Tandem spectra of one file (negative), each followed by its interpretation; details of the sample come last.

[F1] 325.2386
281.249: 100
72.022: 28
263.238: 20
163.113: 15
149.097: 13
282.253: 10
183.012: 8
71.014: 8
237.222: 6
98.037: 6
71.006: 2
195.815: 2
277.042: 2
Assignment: Ion formula C19H33O4-; adduct and structure open. Collision energy 27.5.
Assigned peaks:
  71.014 C3H3O2-
  149.097 C10H13O-
  163.113 C11H15O-
  237.222 C16H29O- loss of C3H4O3
  263.238 C18H31O- loss of CH2O3
  281.249 C18H33O2- loss of CO2

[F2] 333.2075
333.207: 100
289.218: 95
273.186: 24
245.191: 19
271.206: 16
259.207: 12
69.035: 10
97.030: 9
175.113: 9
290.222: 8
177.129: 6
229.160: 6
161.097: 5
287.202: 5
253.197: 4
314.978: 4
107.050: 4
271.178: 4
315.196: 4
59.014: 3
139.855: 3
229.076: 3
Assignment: Ion formula C20H29O4-; adduct and structure open. Collision energy 27.5.
Assigned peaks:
  69.035 C4H5O-
  97.030 C5H5O2-
  107.050 C7H7O-
  161.097 C11H13O-
  175.113 C12H15O-
  177.129 C12H17O-
  229.160 C16H21O-
  245.191 C17H25O- loss of C3H4O3
  253.197 C19H25- loss of CH4O4
  259.207 C18H27O- loss of C2H2O3
  273.186 C18H25O2- loss of C2H4O2
  287.202 C19H27O2- loss of CH2O2
  289.218 C19H29O2- loss of CO2
  333.207 C20H29O4- precursor

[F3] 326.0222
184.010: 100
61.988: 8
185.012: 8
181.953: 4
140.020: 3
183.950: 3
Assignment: No annotation. Collision energy 27.5.

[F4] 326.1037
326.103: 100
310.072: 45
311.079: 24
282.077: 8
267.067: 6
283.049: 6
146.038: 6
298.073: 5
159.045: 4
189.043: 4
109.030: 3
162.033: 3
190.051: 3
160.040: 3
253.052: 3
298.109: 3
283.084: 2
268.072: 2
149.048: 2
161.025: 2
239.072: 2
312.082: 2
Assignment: C18H16NO5-; most likely C18H17NO5 as [M-H]-. No structure assigned. Collision energy 27.5.
Assigned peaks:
  109.030 C6H5O2-
  146.038 C9H6O2-•
  159.045 C10H7O2-
  160.040 C9H6NO2-
  161.025 C9H5O3-
  190.051 C10H8NO3-
  239.072 C15H11O3- loss of C3H5NO2
  253.052 C15H9O4- loss of C3H7NO
  267.067 C16H11O4- loss of C2H5NO
  282.077 C16H12NO4- loss of C2H4O
  283.049 C15H9NO5-•
  298.073 C16H12NO5- loss of C2H4
  298.109 C17H16NO4- loss of CO
  310.072 C17H12NO5- loss of CH4
  311.079 C17H13NO5-•
  326.103 C18H16NO5- precursor

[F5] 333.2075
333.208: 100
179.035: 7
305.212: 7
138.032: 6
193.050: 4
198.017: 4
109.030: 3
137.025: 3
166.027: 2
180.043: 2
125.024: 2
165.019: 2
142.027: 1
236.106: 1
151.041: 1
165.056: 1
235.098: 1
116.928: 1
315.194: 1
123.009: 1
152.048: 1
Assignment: Ion formula C20H29O4-; adduct and structure open. Collision energy 27.5.
Assigned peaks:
  109.030 C6H5O2-
  125.024 C6H5O3-
  137.025 C7H5O3-
  138.032 C7H6O3-•
  142.027 C6H6O4-•
  151.041 C8H7O3-
  165.019 C8H5O4-
  165.056 C9H9O3-
  166.027 C8H6O4-•
  179.035 C9H7O4-
  180.043 C9H8O4-•
  193.050 C10H9O4-
  235.098 C13H15O4- loss of C7H14
  236.106 C13H16O4-•
  305.212 C19H29O3- loss of CO
  333.208 C20H29O4- precursor

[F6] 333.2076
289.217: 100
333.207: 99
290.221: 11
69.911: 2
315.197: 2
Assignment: Ion formula C20H29O4-; adduct and structure open. Collision energy 27.5.
Assigned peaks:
  289.217 C19H29O2- loss of CO2
  333.207 C20H29O4- precursor

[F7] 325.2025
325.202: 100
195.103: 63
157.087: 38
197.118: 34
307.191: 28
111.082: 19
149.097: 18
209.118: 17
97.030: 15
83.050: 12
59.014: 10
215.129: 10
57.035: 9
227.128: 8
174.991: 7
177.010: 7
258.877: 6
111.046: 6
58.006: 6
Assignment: C18H29O5-; most likely C18H30O5 as [M-H]-. No structure assigned. Collision energy 27.5.
Assigned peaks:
  57.035 C3H5O-
  59.014 C2H3O2-
  83.050 C5H7O-
  97.030 C5H5O2-
  111.046 C6H7O2-
  111.082 C7H11O-
  149.097 C10H13O-
  157.087 C8H13O3-
  195.103 C11H15O3-
  197.118 C11H17O3-
  209.118 C12H17O3-
  215.129 C11H19O4-
  227.128 C12H19O4- loss of C6H10O
  307.191 C18H27O4- loss of H2O
  325.202 C18H29O5- precursor

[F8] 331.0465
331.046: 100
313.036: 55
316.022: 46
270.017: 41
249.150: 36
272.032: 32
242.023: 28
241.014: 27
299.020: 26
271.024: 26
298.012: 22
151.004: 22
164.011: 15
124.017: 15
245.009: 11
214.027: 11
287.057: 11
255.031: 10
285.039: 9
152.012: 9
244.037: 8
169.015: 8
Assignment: Ion formula C16H11O8-; adduct and structure open. Collision energy 27.5.
Assigned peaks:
  124.017 C6H4O3-•
  152.012 C7H4O4-•
  169.015 C7H5O5-
  244.037 C13H8O5-•
  272.032 C14H8O6-•
  287.057 C15H11O6- loss of CO2
  313.036 C16H9O7- loss of H2O
  316.022 C15H8O8-•
  331.046 C16H11O8- precursor

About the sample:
Source given for the study: Persicaria chinensis
MS platform: Q Exactive
Data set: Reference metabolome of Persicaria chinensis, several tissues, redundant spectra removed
